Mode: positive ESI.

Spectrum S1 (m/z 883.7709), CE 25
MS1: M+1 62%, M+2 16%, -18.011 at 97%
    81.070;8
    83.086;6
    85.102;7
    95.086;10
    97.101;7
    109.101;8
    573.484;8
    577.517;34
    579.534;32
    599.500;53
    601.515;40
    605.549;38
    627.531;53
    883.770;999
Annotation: Ion C55H104NaO6+, likely [M+Na]+ of C55H104O6; structure open. Class: Glycerolipids. Retention 17.9 min.
Annotated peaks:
81.070 = C6H9+
83.086 = C6H11+
85.102 = C6H13+
95.086 = C7H11+
97.101 = C7H13+
109.101 = C8H13+
573.484 = C35H66NaO4+
577.517 = C35H70NaO4+
599.500 = C37H68NaO4+
601.515 = C37H70NaO4+
627.531 = C39H72NaO4+
883.770 = precursor

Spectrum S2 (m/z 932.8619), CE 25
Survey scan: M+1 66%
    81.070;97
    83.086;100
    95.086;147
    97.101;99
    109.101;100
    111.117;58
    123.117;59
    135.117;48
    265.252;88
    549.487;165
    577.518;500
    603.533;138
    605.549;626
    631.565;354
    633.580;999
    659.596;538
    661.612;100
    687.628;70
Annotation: triacylglycerol; TG 56:2; C59H110O6; [M+NH4]+. Retention 18.0 min.
Annotated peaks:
81.070 = C6H9+
83.086 = C6H11+
95.086 = C7H11+
97.101 = C7H13+
109.101 = C8H13+
111.117 = C8H15+
123.117 = C9H15+
135.117 = C10H15+
549.487 = C35H65O4+
577.518 = C37H69O4+
605.549 = C39H73O4+
631.565 = C41H75O4+
633.580 = C41H77O4+
659.596 = C43H79O4+
661.612 = C43H81O4+
687.628 = C45H83O4+

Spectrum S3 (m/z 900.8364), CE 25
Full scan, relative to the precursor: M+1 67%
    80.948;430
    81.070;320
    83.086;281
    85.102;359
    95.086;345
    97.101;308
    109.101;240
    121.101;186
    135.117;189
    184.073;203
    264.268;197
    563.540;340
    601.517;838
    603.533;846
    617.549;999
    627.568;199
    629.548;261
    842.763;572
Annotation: Ion formula C58H110NO5+; adduct and structure open. This ion alone may not settle the call. Retention 18.0 min.
Annotated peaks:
81.070 = C6H9+
83.086 = C6H11+
85.102 = C6H13+
95.086 = C7H11+
97.101 = C7H13+
109.101 = C8H13+
121.101 = C9H13+
135.117 = C10H15+
184.073 = C9H12O4+•
264.268 = C18H34N+
563.540 = C37H71O3+
603.533 = C39H71O4+
617.549 = C40H73O4+
842.763 = C54H100NO5+

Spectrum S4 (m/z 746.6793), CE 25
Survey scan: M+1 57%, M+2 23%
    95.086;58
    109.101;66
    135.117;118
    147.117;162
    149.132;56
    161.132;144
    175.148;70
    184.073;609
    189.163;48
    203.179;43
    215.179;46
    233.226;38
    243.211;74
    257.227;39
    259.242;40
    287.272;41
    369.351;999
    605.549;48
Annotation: Level 3: CE 24:4 | C51H84O2 | [M+NH4]+. Retention 17.9 min.
Annotated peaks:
95.086 = C7H11+
109.101 = C8H13+
135.117 = C10H15+
147.117 = C11H15+
149.132 = C11H17+
161.132 = C12H17+
175.148 = C13H19+
189.163 = C14H21+
203.179 = C15H23+
215.179 = C16H23+
243.211 = C18H27+
259.242 = C19H31+
369.351 = C27H45+

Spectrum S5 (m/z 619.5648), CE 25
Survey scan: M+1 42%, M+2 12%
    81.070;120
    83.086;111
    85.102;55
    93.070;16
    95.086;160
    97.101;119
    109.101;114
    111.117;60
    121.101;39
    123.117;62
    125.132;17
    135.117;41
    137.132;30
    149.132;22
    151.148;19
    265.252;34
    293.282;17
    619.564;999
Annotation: Ion formula C40H75O4+; adduct and structure open. Class: Glycerolipids. Retention 17.9 min.
Annotated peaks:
81.070 = C6H9+
83.086 = C6H11+
85.102 = C6H13+
93.070 = C7H9+
95.086 = C7H11+
97.101 = C7H13+
109.101 = C8H13+
111.117 = C8H15+
121.101 = C9H13+
123.117 = C9H15+
125.132 = C9H17+
135.117 = C10H15+
137.132 = C10H17+
149.132 = C11H17+
151.148 = C11H19+
265.252 = C18H33O+
619.564 = precursor

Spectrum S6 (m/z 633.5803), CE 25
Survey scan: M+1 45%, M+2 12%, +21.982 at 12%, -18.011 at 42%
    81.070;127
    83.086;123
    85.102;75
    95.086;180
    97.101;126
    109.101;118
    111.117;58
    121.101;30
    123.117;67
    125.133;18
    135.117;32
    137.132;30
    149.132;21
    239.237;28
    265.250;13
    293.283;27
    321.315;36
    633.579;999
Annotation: Ion formula C41H77O4+; adduct and structure open. Class: Glycerolipids. Retention 18.0 min.
Annotated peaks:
81.070 = C6H9+
83.086 = C6H11+
85.102 = C6H13+
95.086 = C7H11+
97.101 = C7H13+
109.101 = C8H13+
111.117 = C8H15+
121.101 = C9H13+
123.117 = C9H15+
125.133 = C9H17+
135.117 = C10H15+
137.132 = C10H17+
149.132 = C11H17+
239.237 = C16H31O+
293.283 = C20H37O+
321.315 = C22H41O+
633.579 = precursor

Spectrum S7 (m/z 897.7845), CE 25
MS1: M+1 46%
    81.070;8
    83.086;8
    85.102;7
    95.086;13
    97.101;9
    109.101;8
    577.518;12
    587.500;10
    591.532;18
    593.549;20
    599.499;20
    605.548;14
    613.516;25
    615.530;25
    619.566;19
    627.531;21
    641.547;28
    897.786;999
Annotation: Ion C56H106NaO6+, likely [M+Na]+ of C56H106O6; structure open. Class: Glycerolipids. Retention 17.9 min.
Annotated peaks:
81.070 = C6H9+
83.086 = C6H11+
85.102 = C6H13+
95.086 = C7H11+
97.101 = C7H13+
109.101 = C8H13+
587.500 = C36H68NaO4+
591.532 = C36H72NaO4+
605.548 = C37H74NaO4+
613.516 = C38H70NaO4+
627.531 = C39H72NaO4+
641.547 = C40H74NaO4+
897.786 = precursor

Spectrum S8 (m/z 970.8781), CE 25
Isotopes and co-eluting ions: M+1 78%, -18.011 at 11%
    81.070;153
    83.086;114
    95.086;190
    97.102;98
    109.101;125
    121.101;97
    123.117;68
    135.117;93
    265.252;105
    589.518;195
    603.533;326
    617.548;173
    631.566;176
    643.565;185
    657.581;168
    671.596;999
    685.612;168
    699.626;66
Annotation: Lipid: TG 59:4 (C62H112O6, [M+NH4]+). Only the total of carbons and double bonds is known. Retention 17.9 min.
Annotated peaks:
81.070 = C6H9+
83.086 = C6H11+
95.086 = C7H11+
97.102 = C7H13+
109.101 = C8H13+
121.101 = C9H13+
123.117 = C9H15+
135.117 = C10H15+
265.252 = C18H33O+
589.518 = C38H69O4+
603.533 = C39H71O4+
631.566 = C41H75O4+
643.565 = C42H75O4+
657.581 = C43H77O4+
671.596 = C44H79O4+
685.612 = C45H81O4+

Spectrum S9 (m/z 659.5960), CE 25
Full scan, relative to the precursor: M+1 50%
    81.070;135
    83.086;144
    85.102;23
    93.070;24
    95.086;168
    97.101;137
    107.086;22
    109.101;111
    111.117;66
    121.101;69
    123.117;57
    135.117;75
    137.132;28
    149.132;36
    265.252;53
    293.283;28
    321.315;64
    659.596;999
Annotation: Ion formula C43H79O4+; adduct and structure open. Class: Glycerolipids. Retention 18.0 min.
Annotated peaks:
81.070 = C6H9+
83.086 = C6H11+
85.102 = C6H13+
93.070 = C7H9+
95.086 = C7H11+
97.101 = C7H13+
107.086 = C8H11+
109.101 = C8H13+
111.117 = C8H15+
121.101 = C9H13+
123.117 = C9H15+
135.117 = C10H15+
137.132 = C10H17+
149.132 = C11H17+
265.252 = C18H33O+
321.315 = C22H41O+
659.596 = precursor

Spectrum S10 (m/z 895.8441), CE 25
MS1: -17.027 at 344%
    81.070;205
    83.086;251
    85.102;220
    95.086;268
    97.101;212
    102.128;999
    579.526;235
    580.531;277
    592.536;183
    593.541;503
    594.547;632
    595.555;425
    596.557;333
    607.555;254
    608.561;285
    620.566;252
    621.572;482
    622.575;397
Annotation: Ion formula C55H111N2O6+; adduct and structure open. This ion alone may not settle the call. Retention 18.0 min.
Annotated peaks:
81.070 = C6H9+
83.086 = C6H11+
85.102 = C6H13+
95.086 = C7H11+
97.101 = C7H13+
102.128 = C6H16N+
580.531 = C36H70NO4+
594.547 = C37H72NO4+
608.561 = C38H74NO4+

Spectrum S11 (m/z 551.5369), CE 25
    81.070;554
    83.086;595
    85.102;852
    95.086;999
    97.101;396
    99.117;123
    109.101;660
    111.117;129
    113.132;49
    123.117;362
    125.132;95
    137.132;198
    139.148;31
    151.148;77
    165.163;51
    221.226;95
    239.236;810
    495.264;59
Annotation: Ion formula C36H71O3+; adduct and structure open. Retention 18.0 min.
Annotated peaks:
81.070 = C6H9+
83.086 = C6H11+
85.102 = C6H13+
95.086 = C7H11+
97.101 = C7H13+
99.117 = C7H15+
109.101 = C8H13+
111.117 = C8H15+
113.132 = C8H17+
123.117 = C9H15+
125.132 = C9H17+
137.132 = C10H17+
151.148 = C11H19+
165.163 = C12H21+
221.226 = C16H29+
239.236 = C16H31O+

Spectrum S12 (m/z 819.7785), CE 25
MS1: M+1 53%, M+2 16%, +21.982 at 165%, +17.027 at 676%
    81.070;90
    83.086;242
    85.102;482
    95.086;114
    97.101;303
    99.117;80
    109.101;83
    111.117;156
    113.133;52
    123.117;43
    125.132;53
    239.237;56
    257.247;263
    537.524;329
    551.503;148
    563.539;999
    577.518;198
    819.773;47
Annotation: Ion C53H103O5+, likely [M+H]+ of C53H102O5; structure open. Class: Glycerolipids. Retention 18.0 min.
Annotated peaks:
81.070 = C6H9+
83.086 = C6H11+
85.102 = C6H13+
95.086 = C7H11+
97.101 = C7H13+
99.117 = C7H15+
109.101 = C8H13+
111.117 = C8H15+
113.133 = C8H17+
123.117 = C9H15+
125.132 = C9H17+
239.237 = C16H31O+
257.247 = C16H33O2+
537.524 = C35H69O3+
551.503 = C35H67O4+
563.539 = C37H71O3+
577.518 = C37H69O4+
819.773 = precursor

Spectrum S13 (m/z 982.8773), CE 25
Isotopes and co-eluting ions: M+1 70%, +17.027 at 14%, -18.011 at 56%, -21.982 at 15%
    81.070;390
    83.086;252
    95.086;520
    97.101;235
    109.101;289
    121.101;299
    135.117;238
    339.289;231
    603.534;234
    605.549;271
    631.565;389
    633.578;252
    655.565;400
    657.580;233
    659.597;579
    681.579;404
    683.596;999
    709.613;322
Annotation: Level 3: TG 60:5 | C63H112O6 | [M+NH4]+. Retention 18.0 min.
Annotated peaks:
81.070 = C6H9+
83.086 = C6H11+
95.086 = C7H11+
97.101 = C7H13+
109.101 = C8H13+
121.101 = C9H13+
135.117 = C10H15+
339.289 = C21H39O3+
603.534 = C39H71O4+
631.565 = C41H75O4+
655.565 = C43H75O4+
657.580 = C43H77O4+
659.597 = C43H79O4+
683.596 = C45H79O4+
709.613 = C47H81O4+

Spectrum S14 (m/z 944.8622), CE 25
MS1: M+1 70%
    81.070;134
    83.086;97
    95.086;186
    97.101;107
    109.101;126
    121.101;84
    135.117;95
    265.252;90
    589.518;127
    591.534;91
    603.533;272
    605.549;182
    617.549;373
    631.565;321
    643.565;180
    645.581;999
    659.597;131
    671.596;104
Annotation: Lipid: TG 57:3 (C60H110O6, [M+NH4]+). Retention 18.0 min.
Annotated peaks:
81.070 = C6H9+
83.086 = C6H11+
95.086 = C7H11+
97.101 = C7H13+
109.101 = C8H13+
121.101 = C9H13+
135.117 = C10H15+
265.252 = C18H33O+
589.518 = C38H69O4+
591.534 = C38H71O4+
603.533 = C39H71O4+
605.549 = C39H73O4+
617.549 = C40H73O4+
631.565 = C41H75O4+
643.565 = C42H75O4+
645.581 = C42H77O4+
659.597 = C43H79O4+
671.596 = C44H79O4+

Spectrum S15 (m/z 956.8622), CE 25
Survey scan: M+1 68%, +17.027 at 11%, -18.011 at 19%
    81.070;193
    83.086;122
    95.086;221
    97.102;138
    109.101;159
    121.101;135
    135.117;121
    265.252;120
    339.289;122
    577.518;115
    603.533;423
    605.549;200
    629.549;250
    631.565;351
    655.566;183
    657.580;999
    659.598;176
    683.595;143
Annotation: triacylglycerol; TG 58:4; C61H110O6; [M+NH4]+. Retention 17.9 min.
Annotated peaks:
81.070 = C6H9+
83.086 = C6H11+
95.086 = C7H11+
97.102 = C7H13+
109.101 = C8H13+
121.101 = C9H13+
135.117 = C10H15+
339.289 = C21H39O3+
577.518 = C37H69O4+
603.533 = C39H71O4+
605.549 = C39H73O4+
629.549 = C41H73O4+
631.565 = C41H75O4+
655.566 = C43H75O4+
657.580 = C43H77O4+
659.598 = C43H79O4+

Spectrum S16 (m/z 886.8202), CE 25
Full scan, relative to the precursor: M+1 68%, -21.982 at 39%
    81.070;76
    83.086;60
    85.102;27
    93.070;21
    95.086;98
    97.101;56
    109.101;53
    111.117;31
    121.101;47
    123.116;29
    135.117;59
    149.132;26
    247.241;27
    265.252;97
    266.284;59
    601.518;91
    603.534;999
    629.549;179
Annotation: Ion formula probably C57H108NO5+. Retention 17.9 min.
Annotated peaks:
81.070 = C6H9+
83.086 = C6H11+
95.086 = C7H11+
97.101 = C7H13+
109.101 = C8H13+
121.101 = C9H13+
135.117 = C10H15+
265.252 = C18H33O+
266.284 = C18H36N+
601.518 = C39H69O4+
603.534 = C39H71O4+
629.549 = C41H73O4+

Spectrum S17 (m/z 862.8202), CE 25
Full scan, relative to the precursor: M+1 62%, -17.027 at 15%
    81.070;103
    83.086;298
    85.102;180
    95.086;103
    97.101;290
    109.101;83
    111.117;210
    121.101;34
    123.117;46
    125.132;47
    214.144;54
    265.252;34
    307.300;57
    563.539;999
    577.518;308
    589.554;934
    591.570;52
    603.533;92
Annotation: Ion C55H108NO5+, likely [M+NH4]+ of C55H104O5; structure open. Class: Glycerolipids. Retention 18.0 min.
Annotated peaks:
81.070 = C6H9+
83.086 = C6H11+
85.102 = C6H13+
95.086 = C7H11+
97.101 = C7H13+
109.101 = C8H13+
111.117 = C8H15+
123.117 = C9H15+
125.132 = C9H17+
214.144 = C11H20NO3+
307.300 = C21H39O+
563.539 = C37H71O3+
577.518 = C37H69O4+
589.554 = C39H73O3+
591.570 = C39H75O3+

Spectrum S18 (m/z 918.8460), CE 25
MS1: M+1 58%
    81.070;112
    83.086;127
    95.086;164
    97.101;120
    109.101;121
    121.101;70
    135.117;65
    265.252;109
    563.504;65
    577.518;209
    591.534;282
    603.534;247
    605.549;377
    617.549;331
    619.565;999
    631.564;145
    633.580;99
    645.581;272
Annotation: [M+NH4]+ of TG 55:2, C58H108O6 (rule-based lipid annotation). Retention 18.0 min.
Annotated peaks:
81.070 = C6H9+
83.086 = C6H11+
95.086 = C7H11+
97.101 = C7H13+
109.101 = C8H13+
121.101 = C9H13+
135.117 = C10H15+
265.252 = C18H33O+
563.504 = C36H67O4+
577.518 = C37H69O4+
591.534 = C38H71O4+
603.534 = C39H71O4+
605.549 = C39H73O4+
617.549 = C40H73O4+
619.565 = C40H75O4+
645.581 = C42H77O4+

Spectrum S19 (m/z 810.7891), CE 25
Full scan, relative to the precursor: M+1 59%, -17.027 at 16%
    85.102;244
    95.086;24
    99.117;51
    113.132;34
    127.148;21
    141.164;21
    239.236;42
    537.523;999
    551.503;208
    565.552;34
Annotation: [M+NH4]+ of TG O-48:0, C51H100O5; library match, given at the level the spectrum supports. Only the total of carbons and double bonds is known. Compound class: ether triacylglycerol. Retention 18.0 min.
Annotated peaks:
85.102 = C6H13+
95.086 = C7H11+
99.117 = C7H15+
113.132 = C8H17+
127.148 = C9H19+
141.164 = C10H21+
537.523 = C35H69O3+

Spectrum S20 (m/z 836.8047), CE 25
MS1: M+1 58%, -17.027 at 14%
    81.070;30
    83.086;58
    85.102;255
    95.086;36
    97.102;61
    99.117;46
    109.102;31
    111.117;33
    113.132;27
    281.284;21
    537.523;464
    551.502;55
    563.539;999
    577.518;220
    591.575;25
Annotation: Ion C53H106NO5+, likely [M+NH4]+ of C53H102O5; structure open. Class: Glycerolipids. Retention 18.0 min.
Annotated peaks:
83.086 = C6H11+
85.102 = C6H13+
97.102 = C7H13+
99.117 = C7H15+
537.523 = C35H69O3+
551.502 = C35H67O4+
563.539 = C37H71O3+

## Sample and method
Source: Homo sapiens
Acquired on: ABI Sciex 6600 TripleTOF
Run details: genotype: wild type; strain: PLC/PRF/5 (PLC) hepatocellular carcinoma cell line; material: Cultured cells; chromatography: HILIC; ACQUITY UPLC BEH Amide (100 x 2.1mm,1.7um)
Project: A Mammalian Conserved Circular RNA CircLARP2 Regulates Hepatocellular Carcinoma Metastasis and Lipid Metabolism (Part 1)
